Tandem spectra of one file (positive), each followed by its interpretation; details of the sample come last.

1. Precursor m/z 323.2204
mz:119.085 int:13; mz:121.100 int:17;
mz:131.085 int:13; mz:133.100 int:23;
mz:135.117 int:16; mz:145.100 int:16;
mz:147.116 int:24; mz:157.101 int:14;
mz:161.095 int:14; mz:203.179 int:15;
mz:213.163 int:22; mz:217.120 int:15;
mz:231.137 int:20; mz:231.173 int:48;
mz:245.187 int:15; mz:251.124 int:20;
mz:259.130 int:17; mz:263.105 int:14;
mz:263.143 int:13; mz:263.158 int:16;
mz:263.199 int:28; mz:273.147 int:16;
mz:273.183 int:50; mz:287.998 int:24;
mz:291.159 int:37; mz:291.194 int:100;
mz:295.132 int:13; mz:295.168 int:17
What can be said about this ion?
Ion formula C19H31O4+; adduct and structure open. Retention time: 8.2 min.
Peak assignments: 119.085 C9H11+; 121.100 C9H13+; 131.085 C10H11+; 133.100 C10H13+; 135.117 C10H15+; 145.100 C11H13+; 147.116 C11H15+; 157.101 C12H13+; 161.095 C11H13O+; 213.163 C16H21+; 231.173 C16H23O+ (loss of C3H8O3); 263.199 C17H27O2+ (loss of C2H4O2); 273.183 C18H25O2+ (loss of CH6O2); 291.194 C18H27O3+ (loss of CH4O)

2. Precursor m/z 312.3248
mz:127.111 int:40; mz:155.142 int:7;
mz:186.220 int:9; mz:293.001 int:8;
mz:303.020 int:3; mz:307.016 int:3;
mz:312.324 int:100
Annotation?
Ion formula C20H42NO+; adduct and structure open. May be an in-source fragment. Retention time: 8.5 min.
Peak assignments: 127.111 C8H15O+; 155.142 C10H19O+; 186.220 C12H28N+; 312.324 C20H42NO+ precursor

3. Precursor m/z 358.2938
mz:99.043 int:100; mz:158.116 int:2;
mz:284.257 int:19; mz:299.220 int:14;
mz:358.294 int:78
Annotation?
Ion formula probably C20H40NO4+. Retention time: 8.5 min.
Peak assignments: 99.043 C5H7O2+; 284.257 C17H34NO2+ (loss of C3H6O2); 299.220 C17H31O4+ (loss of C3H9N); 358.294 C20H40NO4+ precursor

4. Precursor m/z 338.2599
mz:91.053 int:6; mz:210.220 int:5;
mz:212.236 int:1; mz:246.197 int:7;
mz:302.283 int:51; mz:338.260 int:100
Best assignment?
Ion formula C21H37ClN+; adduct and structure open. Retention time: 8.6 min.
Peak assignments: 91.053 C7H7+; 210.220 C14H28N+; 246.197 C14H29ClN+ (loss of C7H8); 302.283 C21H36N+ (loss of HCl); 338.260 C21H37ClN+ precursor

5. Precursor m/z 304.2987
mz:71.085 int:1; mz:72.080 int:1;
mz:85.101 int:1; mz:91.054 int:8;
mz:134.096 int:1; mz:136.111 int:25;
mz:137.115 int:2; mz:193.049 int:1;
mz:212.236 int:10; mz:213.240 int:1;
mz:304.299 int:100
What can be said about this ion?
Ion formula C21H38N+; adduct and structure open. Retention time: 8.6 min.
Peak assignments: 91.054 C7H7+; 136.111 C9H14N+; 212.236 C14H30N+ (loss of C7H8); 304.299 C21H38N+ precursor

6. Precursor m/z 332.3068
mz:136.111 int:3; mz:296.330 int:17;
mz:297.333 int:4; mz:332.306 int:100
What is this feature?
Ion formula C20H43ClN+; adduct and structure open. Likely class: Organonitrogen compounds. Retention time: 8.9 min.
Peak assignments: 296.330 C20H42N+ (loss of HCl); 332.306 C20H43ClN+ precursor

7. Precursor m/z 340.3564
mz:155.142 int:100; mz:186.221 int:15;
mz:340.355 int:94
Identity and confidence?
Ion formula C22H46NO+; adduct and structure open. Retention time: 9.0 min.
Peak assignments: 155.142 C10H19O+; 186.221 C12H28N+; 340.355 C22H46NO+ precursor

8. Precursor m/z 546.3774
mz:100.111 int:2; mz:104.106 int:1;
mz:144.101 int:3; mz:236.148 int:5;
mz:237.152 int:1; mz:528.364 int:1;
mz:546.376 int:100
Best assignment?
LDGTS 22:6, C32H51NO6, [M+H]+; lyso-DGTS or lyso-DGTA betaine lipid by its class-specific fragments. Retention time: 9.0 min.
Peak assignments: 100.111 C6H14N+; 144.101 C7H14NO2+; 236.148 C10H22NO5+; 528.364 C32H50NO5+ (loss of H2O); 546.376 C32H52NO6+ precursor

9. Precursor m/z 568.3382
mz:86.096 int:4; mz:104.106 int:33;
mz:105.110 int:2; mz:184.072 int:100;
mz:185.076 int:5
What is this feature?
Lipid: LPC 22:6 (C30H50NO7P, [M+H]+). Retention time: 9.0 min.
Peak assignments: 104.106 C5H14NO+; 184.072 C5H15NO4P+

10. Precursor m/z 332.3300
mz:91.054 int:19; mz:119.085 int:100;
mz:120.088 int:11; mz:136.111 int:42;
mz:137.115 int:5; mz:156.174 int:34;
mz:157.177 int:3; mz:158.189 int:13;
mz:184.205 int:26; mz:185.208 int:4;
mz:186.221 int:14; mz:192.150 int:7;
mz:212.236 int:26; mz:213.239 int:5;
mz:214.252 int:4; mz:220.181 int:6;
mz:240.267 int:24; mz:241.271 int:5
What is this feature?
Ion formula C23H42N+; adduct and structure open. Retention time: 9.2 min.
Peak assignments: 91.054 C7H7+; 119.085 C9H11+; 136.111 C9H14N+; 156.174 C10H22N+; 158.189 C10H24N+; 184.205 C12H26N+; 186.221 C12H28N+; 212.236 C14H30N+; 214.252 C14H32N+; 240.267 C16H34N+ (loss of C7H8)

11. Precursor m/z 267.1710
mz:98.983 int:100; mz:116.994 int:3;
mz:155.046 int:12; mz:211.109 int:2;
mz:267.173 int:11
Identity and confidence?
Tributyl phosphate, CCCCOP(=O)(OCCCC)OCCCC; C12H27O4P, [M+H]+. No standard was run. Likely class: Organic phosphoric acids and derivatives. Retention time: 9.3 min.
Chance of each structure for C12H27O4P [M+H]+: Tributyl phosphate, CCCCOP(=O)(OCCCC)OCCCC, p=0.90; something else, p=0.10
Peak assignments: 98.983 H4O4P+; 155.046 C4H12O4P+; 267.173 C12H28O4P+ precursor

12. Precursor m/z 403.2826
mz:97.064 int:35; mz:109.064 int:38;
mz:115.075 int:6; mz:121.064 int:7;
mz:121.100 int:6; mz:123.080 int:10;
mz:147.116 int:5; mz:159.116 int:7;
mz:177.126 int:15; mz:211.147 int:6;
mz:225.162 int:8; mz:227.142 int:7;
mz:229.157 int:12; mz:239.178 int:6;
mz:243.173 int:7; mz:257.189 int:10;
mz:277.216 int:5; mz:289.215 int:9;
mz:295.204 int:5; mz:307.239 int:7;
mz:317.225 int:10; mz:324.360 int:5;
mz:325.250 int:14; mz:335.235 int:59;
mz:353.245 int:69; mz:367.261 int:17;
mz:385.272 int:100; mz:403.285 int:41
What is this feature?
Ion formula C25H39O4+; adduct and structure open. Retention time: 9.3 min.
Peak assignments: 97.064 C6H9O+; 109.064 C7H9O+; 115.075 C6H11O2+; 121.064 C8H9O+; 121.100 C9H13+; 123.080 C8H11O+; 147.116 C11H15+; 159.116 C12H15+; 177.126 C12H17O+; 211.147 C16H19+; 225.162 C17H21+; 227.142 C16H19O+; 229.157 C16H21O+; 239.178 C18H23+; 243.173 C17H23O+; 257.189 C18H25O+; 289.215 C19H29O2+; 307.239 C23H31+ (loss of C2H8O4); 317.225 C24H29+ (loss of CH10O4); 325.250 C23H33O+ (loss of C2H6O3); 335.235 C24H31O+ (loss of CH8O3); 353.245 C24H33O2+ (loss of CH6O2); 367.261 C25H35O2+ (loss of 2 H2O); 385.272 C25H37O3+ (loss of H2O); 403.285 C25H39O4+ precursor

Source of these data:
Source given for the study: environmental samples
Acquired on: LTQ Orbitrap Elite
Study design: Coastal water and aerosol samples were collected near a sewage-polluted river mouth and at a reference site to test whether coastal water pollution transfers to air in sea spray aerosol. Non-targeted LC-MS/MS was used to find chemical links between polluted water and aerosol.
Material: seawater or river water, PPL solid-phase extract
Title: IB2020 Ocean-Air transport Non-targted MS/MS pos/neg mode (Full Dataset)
